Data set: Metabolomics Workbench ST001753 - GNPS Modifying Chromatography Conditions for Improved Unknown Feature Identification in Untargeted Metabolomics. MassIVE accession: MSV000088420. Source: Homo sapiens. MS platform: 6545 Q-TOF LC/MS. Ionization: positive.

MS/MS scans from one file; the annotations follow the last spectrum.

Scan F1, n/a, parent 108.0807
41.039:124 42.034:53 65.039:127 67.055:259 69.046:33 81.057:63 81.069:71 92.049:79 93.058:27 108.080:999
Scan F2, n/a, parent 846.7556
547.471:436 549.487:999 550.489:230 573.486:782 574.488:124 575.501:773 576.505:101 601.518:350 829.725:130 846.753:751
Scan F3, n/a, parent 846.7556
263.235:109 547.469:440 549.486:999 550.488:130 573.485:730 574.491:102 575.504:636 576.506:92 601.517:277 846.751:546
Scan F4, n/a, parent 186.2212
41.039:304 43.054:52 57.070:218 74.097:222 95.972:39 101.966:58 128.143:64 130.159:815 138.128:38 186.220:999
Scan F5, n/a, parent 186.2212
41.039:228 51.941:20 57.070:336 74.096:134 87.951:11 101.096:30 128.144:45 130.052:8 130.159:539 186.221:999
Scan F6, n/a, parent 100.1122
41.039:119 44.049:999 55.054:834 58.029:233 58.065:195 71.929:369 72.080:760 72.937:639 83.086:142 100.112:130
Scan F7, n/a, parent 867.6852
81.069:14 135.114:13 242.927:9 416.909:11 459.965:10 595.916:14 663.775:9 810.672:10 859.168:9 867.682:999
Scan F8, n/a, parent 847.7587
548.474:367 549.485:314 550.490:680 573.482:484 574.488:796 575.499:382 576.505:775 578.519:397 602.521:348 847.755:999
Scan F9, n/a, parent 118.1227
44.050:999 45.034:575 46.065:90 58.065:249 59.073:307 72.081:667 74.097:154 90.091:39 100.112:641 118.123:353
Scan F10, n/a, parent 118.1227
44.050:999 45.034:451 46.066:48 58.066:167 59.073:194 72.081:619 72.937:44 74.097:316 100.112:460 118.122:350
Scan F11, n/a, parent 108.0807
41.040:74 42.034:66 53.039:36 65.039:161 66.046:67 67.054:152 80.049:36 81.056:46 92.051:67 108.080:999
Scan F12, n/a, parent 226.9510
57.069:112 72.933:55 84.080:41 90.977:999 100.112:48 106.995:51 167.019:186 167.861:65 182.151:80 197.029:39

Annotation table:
F1 (108.0807): [M+H]+ of C7H9N. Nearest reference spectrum 2,6-Dimethylpyridine, Cc1cccc(C)n1; the fit is partial, so an isomer is as likely. Compound class: Pyridines and derivatives.
Peaks:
- 108.080 C7H10N+ precursor
- 92.049 C6H6N+ (CH4 lost)
- 67.055 C5H7+ (C2H3N lost)
- 65.039 C5H5+ (C2H5N lost)
- 42.034 C2H4N+ (C5H6 lost)
- 41.039 C3H5+ (C4H5N lost)
F2 (846.7556): [M+NH4]+ of TG 50:3, C53H96O6 (rule-based lipid annotation). Only the total of carbons and double bonds is known.
Peaks:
- 846.753 C53H100NO6+ precursor
- 829.725 C53H97O6+ (NH3 lost)
- 601.518 C39H69O4+
- 575.501 C37H67O4+
- 573.486 C37H65O4+
- 549.487 C35H65O4+
- 547.471 C35H63O4+
F3 (846.7556): triacylglycerol; TG 50:3; C53H96O6; [M+NH4]+.
Peaks:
- 846.751 C53H100NO6+ precursor
- 601.517 C39H69O4+
- 575.504 C37H67O4+
- 573.485 C37H65O4+
- 549.486 C35H65O4+
- 547.469 C35H63O4+
F4 (186.2212): Ion formula C12H28N+; adduct and structure open. Class: Organonitrogen compounds. (p = 1.00).
Peaks:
- 186.220 C12H28N+ precursor
- 130.159 C8H20N+ (C4H8 lost)
- 128.143 C8H18N+ (C4H10 lost)
- 74.097 C4H12N+
- 57.070 C4H9+
- 43.054 C3H7+
- 41.039 C3H5+
F5 (186.2212): Ion formula C12H28N+; adduct and structure open. Class: Organonitrogen compounds. (p = 1.00).
Peaks:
- 186.221 C12H28N+ precursor
- 130.159 C8H20N+ (C4H8 lost)
- 74.096 C4H12N+
- 57.070 C4H9+
- 41.039 C3H5+
F6 (100.1122): C6H14N+; most likely C6H13N as [M+H]+. No structure assigned. (p = 0.96).
Peaks:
- 100.112 C6H14N+ precursor
- 72.080 C4H10N+ (C2H4 lost)
- 58.065 C3H8N+ (C3H6 lost)
- 55.054 C4H7+ (C2H7N lost)
- 44.049 C2H6N+ (C4H8 lost)
- 41.039 C3H5+ (C3H9N lost)
Possible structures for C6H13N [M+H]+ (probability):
- CC1CCCCN1: 0.23
- 4-Methylpiperidine, CC1CCNCC1: 0.06
- Hexamethyleneimine, C1CCCNCC1: 0.05
- Cyclohexylamine, NC1CCCCC1: 0.05
- something else: 0.61
F7 (867.6852): Unassigned.
F8 (847.7587): No annotation.
F9 (118.1227): N,N-Diethylethanolamine, C6H15NO, [M+H]+, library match (level 2). SMILES CCN(CC)CCO. Belongs to Organonitrogen compounds.
Peaks:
- 118.123 C6H16NO+ precursor
- 100.112 C6H14N+ (H2O lost)
- 74.097 C4H12N+ (C2H4O lost)
- 72.081 C4H10N+ (C2H6O lost)
- 58.065 C3H8N+ (C3H8O lost)
- 46.065 C2H8N+ (C4H8O lost)
- 45.034 C2H5O+ (C4H11N lost)
- 44.050 C2H6N+ (C4H10O lost)
F10 (118.1227): [M+H]+ of N,N-Diethylethanolamine (C6H15NO); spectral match. CCN(CC)CCO. Compound class: Organonitrogen compounds.
Peaks:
- 118.122 C6H16NO+ precursor
- 100.112 C6H14N+ (H2O lost)
- 74.097 C4H12N+ (C2H4O lost)
- 72.081 C4H10N+ (C2H6O lost)
- 58.066 C3H8N+ (C3H8O lost)
- 45.034 C2H5O+ (C4H11N lost)
- 44.050 C2H6N+ (C4H10O lost)
F11 (108.0807): Ion formula C7H10N+; adduct and structure open. Class: Pyridines and derivatives.
Peaks:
- 108.080 C7H10N+ precursor
- 80.049 C5H6N+ (C2H4 lost)
- 67.054 C5H7+ (C2H3N lost)
- 65.039 C5H5+ (C2H5N lost)
- 53.039 C4H5+ (C3H5N lost)
- 42.034 C2H4N+ (C5H6 lost)
F12 (226.9510): No annotation.
